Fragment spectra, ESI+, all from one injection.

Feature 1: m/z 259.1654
# High, above 30% of base peak
100.0758 [C5H10NO+ (C7H13NO3 lost)]	192.1020 [C11H14NO2+ (CH9NO2 lost)]	210.1126 [C11H16NO3+ (CH7NO lost)]	242.1388 [C12H20NO4+ (NH3 lost)]
# Mid, 5-30%
111.0442 [C6H7O2+ (C6H16N2O2 lost)]	115.0755 [C6H11O2+ (C6H12N2O2 lost)]	128.0706 [C6H10NO2+ (C6H13NO2 lost)]	132.1020 [C6H14NO2+ (C6H9NO2 lost)]	164.1071 [C10H14NO+ (C2H9NO3 lost)]	166.1229 [C10H16NO+ (C2H7NO3 lost)]	214.1438 [C11H20NO3+ (CH3NO lost)]	259.1651 [C12H23N2O4+ precursor]
Result: Likely formula C12H22N2O4 ([M+H]+, ion C12H23N2O4+). Observed at 212 s.

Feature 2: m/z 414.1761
# High, above 30% of base peak
287.1276 [C17H19O4+ (C2H9NO5 lost)]	315.0862 [C17H15O6+ (C2H13NO3 lost)]	315.1230 [C18H19O5+ (CH9NO4 lost)]	333.0971 [C17H17O7+ (C2H11NO2 lost)]	333.1335 [C18H21O6+ (CH7NO3 lost)]	343.1176 [C19H19O6+ (H9NO3 lost)]	351.1421	361.0906	361.1288 [C19H21O7+ (2 H2O + NH3 lost)]	379.1019	379.1395 [C19H23O8+ (H2O + NH3 lost)]	397.1131	397.1587
# Mid, 5-30%
215.1070 [C14H15O2+ (C5H13NO7 lost)]	231.1022 [C14H15O3+ (C5H13NO6 lost)]	243.1018	259.0967	269.1173 [C17H17O3+ (C2H11NO6 lost)]	287.0919 [C16H15O5+ (C3H13NO4 lost)]	297.1120 [C18H17O4+ (CH11NO5 lost)]	351.1091	414.1810 [C19H28NO9+ precursor]
Result: Likely formula C19H24O9 ([M+NH4]+, ion C19H28NO9+). Observed at 214 s.

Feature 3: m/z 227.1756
# High, above 30% of base peak
100.1121 [C6H14N+ (C6H9NO2 lost)]	209.1650 [C12H21N2O+ (H2O lost)]	227.1756 [C12H23N2O2+ precursor]
# Low, below 5%
83.0857 [C6H11+ (C6H12N2O2 lost)]
Result: Composition C12H23N2O2+; not identified further. Observed at 214 s.

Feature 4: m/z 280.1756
# High, above 30% of base peak
173.0810	217.1073 [C10H17O5+ (C2H9NO lost)]
# Mid, 5-30%
101.0597 [C5H9O2+ (C7H17NO4 lost)]	111.0442 [C6H7O2+ (C6H19NO4 lost)]	129.0547 [C6H9O3+ (C6H17NO3 lost)]	155.0704	199.0964 [C10H15O4+ (C2H11NO2 lost)]	235.1173 [C10H19O6+ (C2H7N lost)]
Result: Likely formula C12H22O6 ([M+NH4]+, ion C12H26NO6+). Class: Fatty Acyls. Observed at 215 s.

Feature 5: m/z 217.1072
# High, above 30% of base peak
111.0441 [C6H7O2+ (C4H10O3 lost)]	155.0704 [C8H11O3+ (C2H6O2 lost)]	173.0810 [C8H13O4+ (C2H4O lost)]	217.1073 [C10H17O5+ precursor]
# Mid, 5-30%
83.0493 [C5H7O+ (C5H10O4 lost)]	89.0598 [C4H9O2+ (C6H8O3 lost)]	101.0598 [C5H9O2+ (C5H8O3 lost)]	129.0546 [C6H9O3+ (C4H8O2 lost)]	199.0966 [C10H15O4+ (H2O lost)]
# Low, below 5%
127.0754 [C7H11O2+ (C3H6O3 lost)]
Result: Composition C10H17O5+; not identified further. Observed at 216 s.

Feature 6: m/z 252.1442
# High, above 30% of base peak
111.0441 [C6H7O2+ (C4H15NO4 lost)]	155.0703 [C8H11O3+ (C2H11NO3 lost)]	173.0809 [C8H13O4+ (C2H9NO2 lost)]	217.1072 [C10H17O5+ (H2O + NH3 lost)]
# Mid, 5-30%
101.0598 [C5H9O2+ (C5H13NO4 lost)]	129.0546 [C6H9O3+ (C4H13NO3 lost)]	199.0965 [C10H15O4+ (2 H2O + NH3 lost)]
# Low, below 5%
83.0493 [C5H7O+ (C5H15NO5 lost)]	89.0598 [C4H9O2+ (C6H13NO4 lost)]	107.0703 [C4H11O3+ (C6H11NO3 lost)]
Result: Composition C10H22NO6+; not identified further. Observed at 216 s.

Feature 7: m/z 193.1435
# High, above 30% of base peak
117.0911 [C6H13O2+ (C3H8O2 lost)]	120.0526	193.1423 [C9H21O4+ precursor]
# Mid, 5-30%
99.0806 [C6H11O+ (C3H10O3 lost)]	119.0493	135.1016 [C6H15O3+ (C3H6O lost)]
Result: Likely formula C9H20O4 ([M+H]+, ion C9H21O4+). Class: Organooxygen compounds. Observed at 216 s.
Candidates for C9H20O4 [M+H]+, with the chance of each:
  3-[3-(3-hydroxypropoxy)propoxy]propan-1-ol, OCCCOCCCOCCCO (0.06)
  1-[2-(2-hydroxypropoxy)propoxy]propan-2-ol, CC(O)COCC(C)OCC(C)O (0.06)
  2-[2-(2-hydroxypropoxy)propoxy]propan-1-ol, CC(O)COC(C)COC(C)CO (0.04)
  2-[1-(2-hydroxypropoxy)propan-2-yloxy]propan-1-ol, CC(O)COCC(C)OC(C)CO (0.04)
  something else (0.80)

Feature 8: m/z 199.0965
# High, above 30% of base peak
97.0650 [C6H9O+ (C4H6O3 lost)]	111.0442 [C6H7O2+ (C4H8O2 lost)]	135.0806 [C9H11O+ (CH2O2 + H2O lost)]	139.0755 [C8H11O2+ (C2H4O2 lost)]	154.1227	181.0861 [C10H13O3+ (H2O lost)]
# Mid, 5-30%
81.0702 [C6H9+ (C4H6O4 lost)]	93.0701 [C7H9+ (C3H6O4 lost)]	95.0493 [C6H7O+ (C4H8O3 lost)]	107.0857 [C8H11+ (C2H4O4 lost)]	109.0650 [C7H9O+ (C3H6O3 lost)]	111.0805 [C7H11O+ (C3H4O3 lost)]	121.0651 [C8H9O+ (C2H6O3 lost)]	123.0441 [C7H7O2+ (C3H8O2 lost)]	123.0806 [C8H11O+ (C2H4O3 lost)]	125.0600 [C7H9O2+ (C3H6O2 lost)]	153.0914 [C9H13O2+ (CH2O2 lost)]	155.0707 [C8H11O3+ (C2H4O lost)]	163.0756 [C10H11O2+ (2 H2O lost)]	167.0708 [C9H11O3+ (CH4O lost)]	181.0493	181.1215
Result: Composition C10H15O4+; not identified further. Observed at 218 s.

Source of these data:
Source given for the study: environmental samples
MS platform: Q Exactive
Study design: Environmental dissolved organic matter (DOM) samples were collected from coral reefs in Mo'orea, Polynesia in 2021, apparently in a diel sampling design.
This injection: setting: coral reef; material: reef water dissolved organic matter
Dataset: Moorea2021 Diel PearlJam Recharge
Repository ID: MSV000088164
